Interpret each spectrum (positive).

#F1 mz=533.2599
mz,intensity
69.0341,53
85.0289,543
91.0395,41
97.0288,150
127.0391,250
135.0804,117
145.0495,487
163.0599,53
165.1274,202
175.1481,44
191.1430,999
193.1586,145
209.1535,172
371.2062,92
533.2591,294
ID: The ion is C25H41O12+. RT = 321 s.
Annotated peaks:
- 533.2591 C25H41O12+ (precursor)
- 371.2062 C19H31O7+ (C6H10O5 lost)
- 209.1535 C13H21O2+
- 193.1586 C13H21O+
- 191.1430 C13H19O+
- 175.1481 C13H19+
- 165.1274 C11H17O+
- 163.0599 C6H11O5+
- 145.0495 C6H9O4+
- 135.0804 C9H11O+
- 97.0288 C5H5O2+
- 91.0395 C3H7O3+
- 85.0289 C4H5O2+
- 69.0341 C4H5O+

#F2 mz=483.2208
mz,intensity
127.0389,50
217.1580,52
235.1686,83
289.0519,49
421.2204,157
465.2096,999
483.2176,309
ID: Likely formula C22H36O10 ([M+Na]+, ion C22H36NaO10+). RT = 321 s.
Annotated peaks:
- 483.2176 C22H36NaO10+ (precursor)
- 465.2096 C22H34NaO9+ (H2O lost)
- 421.2204 C21H34NaO7+ (CH2O3 lost)
- 289.0519 C9H14NaO9+ (C13H22O lost)
- 235.1686 C15H23O2+
- 217.1580 C15H21O+

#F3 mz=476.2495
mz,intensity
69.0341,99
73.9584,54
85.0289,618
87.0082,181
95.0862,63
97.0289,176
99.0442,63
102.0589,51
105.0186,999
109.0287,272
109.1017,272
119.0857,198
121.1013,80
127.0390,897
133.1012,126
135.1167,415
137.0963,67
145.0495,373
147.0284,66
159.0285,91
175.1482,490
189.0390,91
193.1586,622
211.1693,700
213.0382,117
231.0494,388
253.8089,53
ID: Likely formula C22H34O10 ([M+NH4]+, ion C22H38NO10+). RT = 322 s.
Annotated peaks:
- 231.0494 C9H11O7+
- 211.1693 C13H23O2+
- 193.1586 C13H21O+
- 189.0390 C7H9O6+
- 175.1482 C13H19+
- 159.0285 C6H7O5+
- 147.0284 C5H7O5+
- 145.0495 C6H9O4+
- 137.0963 C9H13O+
- 135.1167 C10H15+
- 133.1012 C10H13+
- 121.1013 C9H13+
- 119.0857 C9H11+
- 109.1017 C8H13+
- 109.0287 C6H5O2+
- 105.0186 C3H5O4+
- 99.0442 C5H7O2+
- 97.0289 C5H5O2+
- 95.0862 C7H11+
- 87.0082 C3H3O3+
- 85.0289 C4H5O2+
- 69.0341 C4H5O+
Chance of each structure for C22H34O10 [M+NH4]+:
- 19% CC1=CC(=O)CC(C)(C)C1CCC(C)OC1OC(COC(=O)CC(=O)O)C(O)C(O)C1O
- 81% other

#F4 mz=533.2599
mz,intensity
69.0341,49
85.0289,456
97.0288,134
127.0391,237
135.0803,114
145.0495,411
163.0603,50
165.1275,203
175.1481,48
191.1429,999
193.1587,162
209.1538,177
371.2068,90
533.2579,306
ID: The ion is C25H41O12+. RT = 322 s.
Annotated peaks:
- 533.2579 C25H41O12+ (precursor)
- 371.2068 C19H31O7+ (C6H10O5 lost)
- 209.1538 C13H21O2+
- 193.1587 C13H21O+
- 191.1429 C13H19O+
- 175.1481 C13H19+
- 165.1275 C11H17O+
- 163.0603 C6H11O5+
- 145.0495 C6H9O4+
- 135.0803 C9H11O+
- 97.0288 C5H5O2+
- 85.0289 C4H5O2+
- 69.0341 C4H5O+

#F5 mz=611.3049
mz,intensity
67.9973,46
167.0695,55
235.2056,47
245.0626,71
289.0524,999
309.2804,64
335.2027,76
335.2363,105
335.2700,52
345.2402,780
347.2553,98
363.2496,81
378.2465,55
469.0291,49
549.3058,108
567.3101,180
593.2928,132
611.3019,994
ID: Likely formula C29H48O12 ([M+Na]+, ion C29H48NaO12+). Class: Prenol lipids. RT = 323 s.
Annotated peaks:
- 611.3019 C29H48NaO12+ (precursor)
- 593.2928 C29H46NaO11+ (H2O lost)
- 549.3058 C28H46NaO9+ (CH2O3 lost)
- 363.2496 C20H36NaO4+
- 347.2553 C20H36NaO3+
- 345.2402 C20H34NaO3+
- 309.2804 C20H37O2+
- 289.0524 C9H14NaO9+
- 245.0626 C8H14NaO7+
- 235.2056 C16H27O+
- 167.0695 C9H11O3+

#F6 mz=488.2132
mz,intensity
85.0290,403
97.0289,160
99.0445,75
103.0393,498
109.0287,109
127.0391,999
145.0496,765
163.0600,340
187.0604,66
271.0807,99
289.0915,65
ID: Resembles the [M+NH4]+ spectrum of 2-(hydroxymethyl)-6-[[3,4,5-trihydroxy-6-(4-prop-2-enylphenoxy)oxan-2-yl]methoxy]oxane-3,4,5-triol (C=CCc1ccc(OC2OC(COC3OC(CO)C(O)C(O)C3O)C(O)C(O)C2O)cc1, m/z 476.2126); the precursor differs by +C. So [M+NH4]+ of C22H30O11. The scaffold is a hypothesis. RT = 327 s.
Annotated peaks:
- 289.0915 C12H17O8+ (C10H17NO3 lost)
- 271.0807 C12H15O7+
- 163.0600 C6H11O5+
- 145.0496 C6H9O4+
- 109.0287 C6H5O2+
- 103.0393 C4H7O3+
- 99.0445 C5H7O2+
- 97.0289 C5H5O2+
- 85.0290 C4H5O2+

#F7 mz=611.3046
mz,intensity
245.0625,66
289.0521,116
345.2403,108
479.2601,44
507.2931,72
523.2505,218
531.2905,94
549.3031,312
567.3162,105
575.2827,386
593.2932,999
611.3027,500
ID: Likely formula C29H48O12 ([M+Na]+, ion C29H48NaO12+). Class: Prenol lipids. RT = 327 s.
Annotated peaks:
- 611.3027 C29H48NaO12+ (precursor)
- 593.2932 C29H46NaO11+ (H2O lost)
- 567.3162 C28H48NaO10+ (CO2 lost)
- 549.3031 C28H46NaO9+ (CH2O3 lost)
- 523.2505 C25H40NaO10+ (C4H8O2 lost)
- 479.2601 C24H40NaO8+ (C5H8O4 lost)
- 345.2403 C20H34NaO3+
- 289.0521 C9H14NaO9+
- 245.0625 C8H14NaO7+

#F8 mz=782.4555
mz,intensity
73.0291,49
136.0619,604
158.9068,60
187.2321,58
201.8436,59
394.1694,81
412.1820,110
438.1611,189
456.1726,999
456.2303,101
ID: Unknown. RT = 328 s

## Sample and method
Source: Origanum
MS platform: Orbitrap Fusion
Study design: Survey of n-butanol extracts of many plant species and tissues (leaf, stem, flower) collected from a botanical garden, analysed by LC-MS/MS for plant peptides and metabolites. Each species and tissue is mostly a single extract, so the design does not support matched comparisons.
Setting: botanical garden, adult live plants
Material: leaf
Dataset: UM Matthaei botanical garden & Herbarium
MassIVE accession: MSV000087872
